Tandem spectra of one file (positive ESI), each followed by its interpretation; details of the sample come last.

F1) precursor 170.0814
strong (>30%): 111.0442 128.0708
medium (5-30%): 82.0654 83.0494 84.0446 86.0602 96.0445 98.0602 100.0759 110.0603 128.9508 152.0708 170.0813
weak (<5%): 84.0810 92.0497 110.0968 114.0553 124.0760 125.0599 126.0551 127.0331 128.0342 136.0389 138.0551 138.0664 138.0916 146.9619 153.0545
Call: Ion formula C8H12NO3+; adduct and structure open. Possibly formed in the source. Retention 80 s.
Fragment ions: 82.0654: C5H8N+ | 83.0494: C5H7O+ | 84.0446: C4H6NO+ | 86.0602: C4H8NO+ | 96.0445: C5H6NO+ | 98.0602: C5H8NO+ | 100.0759: C5H10NO+ | 110.0603: C6H8NO+ | 111.0442: C6H7O2+ | 124.0760: C7H10NO+ | 126.0551: C6H8NO2+ | 128.0708: C6H10NO2+ | 152.0708: C8H10NO2+ | 170.0813: C8H12NO3+ precursor

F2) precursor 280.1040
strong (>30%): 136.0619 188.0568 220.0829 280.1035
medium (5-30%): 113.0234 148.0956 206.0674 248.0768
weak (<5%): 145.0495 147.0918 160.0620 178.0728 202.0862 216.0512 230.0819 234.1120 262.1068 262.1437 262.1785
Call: C11H14N5O4+; most likely C11H13N5O4 as [M+H]+. No structure assigned. Class: Carboxylic acids and derivatives. Retention 194 s.
Chance of each structure for C11H13N5O4 [M+H]+: COC(=O)CC(Nc1ncnc2nc[nH]c12)C(=O)OC (in silico) 0.17 | none of these 0.83
Fragment ions: 113.0234: C5H5O3+ | 136.0619: C5H6N5+ | 147.0918: C9H11N2+ | 188.0568: C8H6N5O+ | 206.0674: C8H8N5O2+ | 220.0829: C9H10N5O2+ | 280.1035: C11H14N5O4+ precursor

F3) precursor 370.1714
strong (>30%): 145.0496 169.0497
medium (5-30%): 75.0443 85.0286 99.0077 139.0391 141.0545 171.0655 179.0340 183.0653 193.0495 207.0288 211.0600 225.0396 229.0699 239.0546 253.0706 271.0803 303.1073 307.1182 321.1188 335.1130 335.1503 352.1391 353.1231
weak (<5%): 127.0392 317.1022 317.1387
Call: C14H28NO10+; most likely C14H24O10 as [M+NH4]+. No structure assigned. Retention 220 s.
Fragment ions: 75.0443: C3H7O2+ | 85.0286: C4H5O2+ | 99.0077: C4H3O3+ | 127.0392: C6H7O3+ | 139.0391: C7H7O3+ | 141.0545: C7H9O3+ | 145.0496: C6H9O4+ | 169.0497: C8H9O4+ | 171.0655: C8H11O4+ | 179.0340: C9H7O4+ | 183.0653: C9H11O4+ | 193.0495: C10H9O4+ | 239.0546: C11H11O6+ | 253.0706: C12H13O6+ | 303.1073: C13H19O8+ | 321.1188: C13H21O9+

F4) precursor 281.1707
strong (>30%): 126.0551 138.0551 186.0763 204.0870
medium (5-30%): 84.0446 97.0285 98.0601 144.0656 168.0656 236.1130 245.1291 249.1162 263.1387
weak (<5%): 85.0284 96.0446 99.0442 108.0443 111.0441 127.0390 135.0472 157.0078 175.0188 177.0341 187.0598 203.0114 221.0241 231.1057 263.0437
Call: C11H25N2O6+; most likely C11H21NO6 as [M+NH4]+. No structure assigned. Class: Organooxygen compounds. Retention 53 s.
Chance of each structure for C11H21NO6 [M+NH4]+: CC(=O)NC1C(OC(C)C)OC(CO)C(O)C1O 0.41 | CCCOC1OC(CO)C(O)C(O)C1NC(C)=O 0.26 | none of these 0.33
Fragment ions: 84.0446: C4H6NO+ | 96.0446: C5H6NO+ | 97.0285: C5H5O2+ | 98.0601: C5H8NO+ | 126.0551: C6H8NO2+ | 138.0551: C7H8NO2+ | 144.0656: C6H10NO3+ | 168.0656: C8H10NO3+ | 186.0763: C8H12NO4+ | 204.0870: C8H14NO5+ | 236.1130: C9H18NO6+

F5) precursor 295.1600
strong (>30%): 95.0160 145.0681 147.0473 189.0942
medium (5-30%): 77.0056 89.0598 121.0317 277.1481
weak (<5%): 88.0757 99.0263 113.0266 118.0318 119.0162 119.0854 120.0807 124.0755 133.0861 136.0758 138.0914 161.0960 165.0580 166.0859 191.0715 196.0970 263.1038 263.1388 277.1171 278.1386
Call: Not annotated. Retention 219 s.

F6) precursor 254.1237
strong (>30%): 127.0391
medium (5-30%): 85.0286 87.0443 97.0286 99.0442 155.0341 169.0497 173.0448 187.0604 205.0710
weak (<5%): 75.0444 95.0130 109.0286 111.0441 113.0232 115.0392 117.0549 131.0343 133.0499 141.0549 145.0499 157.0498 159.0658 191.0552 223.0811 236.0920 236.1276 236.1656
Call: C9H20NO7+; most likely C9H16O7 as [M+NH4]+. No structure assigned. Retention 94 s.
Fragment ions: 85.0286: C4H5O2+ | 87.0443: C4H7O2+ | 95.0130: C5H3O2+ | 97.0286: C5H5O2+ | 99.0442: C5H7O2+ | 127.0391: C6H7O3+ | 155.0341: C7H7O4+ | 169.0497: C8H9O4+ | 173.0448: C7H9O5+ | 187.0604: C8H11O5+ | 205.0710: C8H13O6+

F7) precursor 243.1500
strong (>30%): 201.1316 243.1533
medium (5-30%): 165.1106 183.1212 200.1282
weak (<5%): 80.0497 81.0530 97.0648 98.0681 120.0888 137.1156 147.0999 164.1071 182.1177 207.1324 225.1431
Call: Unknown. Retention 161 s.

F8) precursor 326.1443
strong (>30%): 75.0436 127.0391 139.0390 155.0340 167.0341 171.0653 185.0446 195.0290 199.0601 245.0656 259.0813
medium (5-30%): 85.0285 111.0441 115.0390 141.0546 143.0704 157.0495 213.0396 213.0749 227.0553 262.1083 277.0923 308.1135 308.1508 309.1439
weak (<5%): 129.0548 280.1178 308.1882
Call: C12H24NO9+; most likely C12H20O9 as [M+NH4]+. No structure assigned. Retention 204 s.
Fragment ions: 75.0436: C3H7O2+ | 85.0285: C4H5O2+ | 111.0441: C6H7O2+ | 115.0390: C5H7O3+ | 127.0391: C6H7O3+ | 129.0548: C6H9O3+ | 139.0390: C7H7O3+ | 141.0546: C7H9O3+ | 143.0704: C7H11O3+ | 155.0340: C7H7O4+ | 157.0495: C7H9O4+ | 167.0341: C8H7O4+ | 171.0653: C8H11O4+ | 195.0290: C9H7O5+ | 199.0601: C9H11O5+ | 213.0396: C9H9O6+ | 227.0553: C10H11O6+ | 245.0656: C10H13O7+ | 259.0813: C11H15O7+ | 277.0923: C11H17O8+

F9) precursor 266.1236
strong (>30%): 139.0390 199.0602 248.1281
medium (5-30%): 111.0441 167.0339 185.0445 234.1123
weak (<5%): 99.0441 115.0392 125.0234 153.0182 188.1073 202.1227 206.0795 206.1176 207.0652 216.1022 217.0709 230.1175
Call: C10H20NO7+; most likely C10H16O7 as [M+NH4]+. No structure assigned. Retention 207 s.
Fragment ions: 111.0441: C6H7O2+ | 139.0390: C7H7O3+ | 167.0339: C8H7O4+ | 185.0445: C8H9O5+ | 199.0602: C9H11O5+

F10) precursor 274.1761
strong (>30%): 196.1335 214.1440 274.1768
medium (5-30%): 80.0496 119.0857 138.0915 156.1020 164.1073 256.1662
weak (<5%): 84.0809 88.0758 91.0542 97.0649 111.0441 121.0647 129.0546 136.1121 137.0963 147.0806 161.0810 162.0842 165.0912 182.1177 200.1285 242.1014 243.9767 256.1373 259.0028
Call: Level 4: C12H24N3O4+. Retention 127 s.
Fragment ions: 80.0496: C5H6N+ | 97.0649: C6H9O+ | 119.0857: C9H11+ | 138.0915: C8H12NO+ | 147.0806: C10H11O+ | 156.1020: C8H14NO2+ | 164.1073: C10H14NO+ | 182.1177: C10H16NO2+ | 196.1335: C11H18NO2+ | 214.1440: C11H20NO3+ | 256.1662: C12H22N3O3+ | 274.1768: C12H24N3O4+ precursor

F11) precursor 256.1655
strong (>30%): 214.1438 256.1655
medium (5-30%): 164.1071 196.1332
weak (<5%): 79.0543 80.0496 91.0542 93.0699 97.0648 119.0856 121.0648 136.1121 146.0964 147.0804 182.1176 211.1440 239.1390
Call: C12H22N3O3+; most likely C12H21N3O3 as [M+H]+. No structure assigned. Retention 216 s.
Fragment ions: 80.0496: C5H6N+ | 164.1071: C10H14NO+ | 182.1176: C10H16NO2+ | 196.1332: C11H18NO2+ | 214.1438: C11H20NO3+ | 256.1655: C12H22N3O3+ precursor

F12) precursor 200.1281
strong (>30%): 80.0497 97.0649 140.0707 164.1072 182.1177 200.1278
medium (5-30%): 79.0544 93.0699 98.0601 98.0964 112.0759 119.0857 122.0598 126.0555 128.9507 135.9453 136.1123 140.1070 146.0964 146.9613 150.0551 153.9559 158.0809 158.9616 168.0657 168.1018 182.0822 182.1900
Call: Ion formula C10H18NO3+; adduct and structure open. Retention 162 s.
Fragment ions: 79.0544: C6H7+ | 80.0497: C5H6N+ | 93.0699: C7H9+ | 97.0649: C6H9O+ | 98.0601: C5H8NO+ | 98.0964: C6H12N+ | 112.0759: C6H10NO+ | 119.0857: C9H11+ | 122.0598: C7H8NO+ | 126.0555: C6H8NO2+ | 136.1123: C9H14N+ | 140.0707: C7H10NO2+ | 140.1070: C8H14NO+ | 146.0964: C10H12N+ | 158.0809: C7H12NO3+ | 164.1072: C10H14NO+ | 168.1018: C9H14NO2+ | 182.1177: C10H16NO2+ | 200.1278: C10H18NO3+ precursor

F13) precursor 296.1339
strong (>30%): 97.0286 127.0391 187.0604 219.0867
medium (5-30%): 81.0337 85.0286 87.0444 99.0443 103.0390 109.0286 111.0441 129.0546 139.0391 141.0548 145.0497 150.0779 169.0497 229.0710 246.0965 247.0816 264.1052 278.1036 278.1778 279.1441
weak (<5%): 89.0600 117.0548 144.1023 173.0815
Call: C11H22NO8+; most likely C11H18O8 as [M+NH4]+. No structure assigned. Retention 130 s.
Fragment ions: 81.0337: C5H5O+ | 85.0286: C4H5O2+ | 87.0444: C4H7O2+ | 89.0600: C4H9O2+ | 97.0286: C5H5O2+ | 99.0443: C5H7O2+ | 103.0390: C4H7O3+ | 109.0286: C6H5O2+ | 111.0441: C6H7O2+ | 127.0391: C6H7O3+ | 129.0546: C6H9O3+ | 139.0391: C7H7O3+ | 141.0548: C7H9O3+ | 145.0497: C6H9O4+ | 169.0497: C8H9O4+ | 187.0604: C8H11O5+ | 219.0867: C9H15O6+ | 229.0710: C10H13O6+ | 246.0965: C10H16NO6+ | 247.0816: C10H15O7+

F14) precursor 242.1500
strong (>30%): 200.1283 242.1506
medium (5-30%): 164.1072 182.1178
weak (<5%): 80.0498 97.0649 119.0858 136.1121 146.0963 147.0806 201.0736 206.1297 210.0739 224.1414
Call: C11H20N3O3+; most likely C11H19N3O3 as [M+H]+. No structure assigned. Retention 59 s.
Chance of each structure for C11H19N3O3 [M+H]+: CC1(O)CC2CNC(=N)NC2(C)C(=O)CC1O 0.12 | CC12CC3CNC(=N)NC3(C)C(O)(CC1O)O2 0.09 | none of these 0.79
Fragment ions: 97.0649: C6H9O+ | 164.1072: C10H14NO+ | 182.1178: C10H16NO2+ | 200.1283: C10H18NO3+ | 242.1506: C11H20N3O3+ precursor

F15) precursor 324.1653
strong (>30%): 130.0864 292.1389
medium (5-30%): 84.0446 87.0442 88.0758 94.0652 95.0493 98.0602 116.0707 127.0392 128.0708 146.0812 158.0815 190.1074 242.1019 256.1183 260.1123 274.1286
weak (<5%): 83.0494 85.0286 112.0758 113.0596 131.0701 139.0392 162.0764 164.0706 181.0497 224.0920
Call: No annotation. Retention 70 s.

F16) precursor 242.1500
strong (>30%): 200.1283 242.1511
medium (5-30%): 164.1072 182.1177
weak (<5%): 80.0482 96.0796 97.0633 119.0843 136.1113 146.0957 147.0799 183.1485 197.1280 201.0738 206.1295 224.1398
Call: C11H20N3O3+; most likely C11H19N3O3 as [M+H]+. No structure assigned. Retention 102 s.
Chance of each structure for C11H19N3O3 [M+H]+: CC1(O)CC2CNC(=N)NC2(C)C(=O)CC1O 0.12 | CC12CC3CNC(=N)NC3(C)C(O)(CC1O)O2 0.09 | none of these 0.79
Fragment ions: 164.1072: C10H14NO+ | 182.1177: C10H16NO2+ | 200.1283: C10H18NO3+ | 242.1511: C11H20N3O3+ precursor

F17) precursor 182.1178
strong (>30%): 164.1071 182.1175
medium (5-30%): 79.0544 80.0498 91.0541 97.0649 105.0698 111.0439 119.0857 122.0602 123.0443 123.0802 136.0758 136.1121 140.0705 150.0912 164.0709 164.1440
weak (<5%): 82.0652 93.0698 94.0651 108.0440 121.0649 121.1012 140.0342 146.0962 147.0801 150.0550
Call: Ion formula C10H16NO2+; adduct and structure open. Co-elutes with F12, which gives this ion as a fragment: possibly formed in the source. Retention 164 s.
Fragment ions: 79.0544: C6H7+ | 80.0498: C5H6N+ | 82.0652: C5H8N+ | 91.0541: C7H7+ | 93.0698: C7H9+ | 94.0651: C6H8N+ | 97.0649: C6H9O+ | 105.0698: C8H9+ | 108.0440: C6H6NO+ | 111.0439: C6H7O2+ | 119.0857: C9H11+ | 121.0649: C8H9O+ | 121.1012: C9H13+ | 122.0602: C7H8NO+ | 123.0443: C7H7O2+ | 123.0802: C8H11O+ | 136.0758: C8H10NO+ | 136.1121: C9H14N+ | 140.0705: C7H10NO2+ | 146.0962: C10H12N+ | 147.0801: C10H11O+ | 150.0912: C9H12NO+ | 164.1071: C10H14NO+ | 182.1175: C10H16NO2+ precursor

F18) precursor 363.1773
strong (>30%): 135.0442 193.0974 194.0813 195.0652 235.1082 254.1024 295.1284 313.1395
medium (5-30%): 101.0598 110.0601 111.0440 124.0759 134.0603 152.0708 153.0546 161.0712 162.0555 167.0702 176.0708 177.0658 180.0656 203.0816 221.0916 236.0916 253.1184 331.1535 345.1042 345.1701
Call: C15H27N2O8+; most likely C15H26N2O8 as [M+H]+. No structure assigned. Class: Organooxygen compounds. Retention 133 s.
Chance of each structure for C15H26N2O8 [M+H]+: COC(=O)C1(OC)CC(O)C(NC(C)=O)C(C(NC(C)=O)C(C)O)O1 (in silico) 0.14 | none of these 0.86
Fragment ions: 101.0598: C5H9O2+ | 110.0601: C6H8NO+ | 111.0440: C6H7O2+ | 124.0759: C7H10NO+ | 134.0603: C8H8NO+ | 135.0442: C8H7O2+ | 152.0708: C8H10NO2+ | 153.0546: C8H9O3+ | 161.0712: C9H9N2O+ | 162.0555: C9H8NO2+ | 167.0702: C9H11O3+ | 176.0708: C10H10NO2+ | 177.0658: C9H9N2O2+ | 180.0656: C9H10NO3+ | 193.0974: C10H13N2O2+ | 194.0813: C10H12NO3+ | 195.0652: C10H11O4+ | 235.1082: C12H15N2O3+ | 236.0916: C12H14NO4+ | 253.1184: C12H17N2O4+ | 254.1024: C12H16NO5+ | 295.1284: C14H19N2O5+ | 313.1395: C14H21N2O6+

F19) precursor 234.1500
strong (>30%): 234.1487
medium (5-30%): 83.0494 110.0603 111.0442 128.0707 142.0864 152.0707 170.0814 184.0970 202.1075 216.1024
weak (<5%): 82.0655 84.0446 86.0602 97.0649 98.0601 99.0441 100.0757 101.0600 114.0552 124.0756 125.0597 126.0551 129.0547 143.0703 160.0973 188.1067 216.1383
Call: Ion formula C14H20NO2+; adduct and structure open. Retention 138 s.
Fragment ions: 82.0655: C5H8N+ | 83.0494: C5H7O+ | 84.0446: C4H6NO+ | 86.0602: C4H8NO+ | 97.0649: C6H9O+ | 98.0601: C5H8NO+ | 99.0441: C5H7O2+ | 100.0757: C5H10NO+ | 101.0600: C5H9O2+ | 110.0603: C6H8NO+ | 111.0442: C6H7O2+ | 114.0552: C5H8NO2+ | 124.0756: C7H10NO+ | 125.0597: C7H9O2+ | 126.0551: C6H8NO2+ | 128.0707: C6H10NO2+ | 142.0864: C7H12NO2+ | 152.0707: C8H10NO2+ | 188.1067: C12H14NO+ | 216.1383: C14H18NO+ | 234.1487: C14H20NO2+ precursor

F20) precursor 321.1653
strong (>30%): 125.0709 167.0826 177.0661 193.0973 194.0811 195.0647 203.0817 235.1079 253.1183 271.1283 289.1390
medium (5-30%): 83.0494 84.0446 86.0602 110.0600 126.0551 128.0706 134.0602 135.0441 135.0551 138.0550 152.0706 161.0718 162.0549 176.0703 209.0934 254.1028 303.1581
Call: C13H25N2O7+; most likely C13H24N2O7 as [M+H]+. No structure assigned. Retention 72 s.
Fragment ions: 83.0494: C5H7O+ | 84.0446: C4H6NO+ | 86.0602: C4H8NO+ | 110.0600: C6H8NO+ | 125.0709: C6H9N2O+ | 126.0551: C6H8NO2+ | 128.0706: C6H10NO2+ | 134.0602: C8H8NO+ | 135.0441: C8H7O2+ | 135.0551: C7H7N2O+ | 138.0550: C7H8NO2+ | 152.0706: C8H10NO2+ | 161.0718: C9H9N2O+ | 162.0549: C9H8NO2+ | 167.0826: C8H11N2O2+ | 176.0703: C10H10NO2+ | 193.0973: C10H13N2O2+ | 194.0811: C10H12NO3+ | 195.0647: C10H11O4+ | 203.0817: C11H11N2O2+ | 235.1079: C12H15N2O3+ | 253.1183: C12H17N2O4+ | 254.1028: C12H16NO5+ | 271.1283: C12H19N2O5+ | 289.1390: C12H21N2O6+

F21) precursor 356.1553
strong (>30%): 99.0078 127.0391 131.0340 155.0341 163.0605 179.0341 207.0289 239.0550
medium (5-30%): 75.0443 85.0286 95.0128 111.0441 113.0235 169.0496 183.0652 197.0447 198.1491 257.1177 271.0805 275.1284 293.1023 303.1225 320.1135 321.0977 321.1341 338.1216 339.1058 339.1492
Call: C13H26NO10+; most likely C13H22O10 as [M+NH4]+. No structure assigned. Retention 206 s.
Fragment ions: 75.0443: C3H7O2+ | 85.0286: C4H5O2+ | 95.0128: C5H3O2+ | 99.0078: C4H3O3+ | 111.0441: C6H7O2+ | 113.0235: C5H5O3+ | 127.0391: C6H7O3+ | 131.0340: C5H7O4+ | 155.0341: C7H7O4+ | 163.0605: C6H11O5+ | 169.0496: C8H9O4+ | 179.0341: C9H7O4+ | 183.0652: C9H11O4+ | 198.1491: C11H20NO2+ | 239.0550: C11H11O6+ | 271.0805: C12H15O7+

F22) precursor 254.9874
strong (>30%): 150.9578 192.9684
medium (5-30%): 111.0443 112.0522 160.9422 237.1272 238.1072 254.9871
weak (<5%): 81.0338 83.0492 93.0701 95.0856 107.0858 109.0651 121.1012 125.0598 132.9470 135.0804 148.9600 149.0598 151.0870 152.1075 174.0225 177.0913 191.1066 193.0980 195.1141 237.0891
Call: No annotation. Retention 130 s.

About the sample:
Source given for the study: environmental samples
Mass spectrometer: Q Exactive
Setting: coral reef, Moorea
Extract: solid-phase extraction (PPL)
Material: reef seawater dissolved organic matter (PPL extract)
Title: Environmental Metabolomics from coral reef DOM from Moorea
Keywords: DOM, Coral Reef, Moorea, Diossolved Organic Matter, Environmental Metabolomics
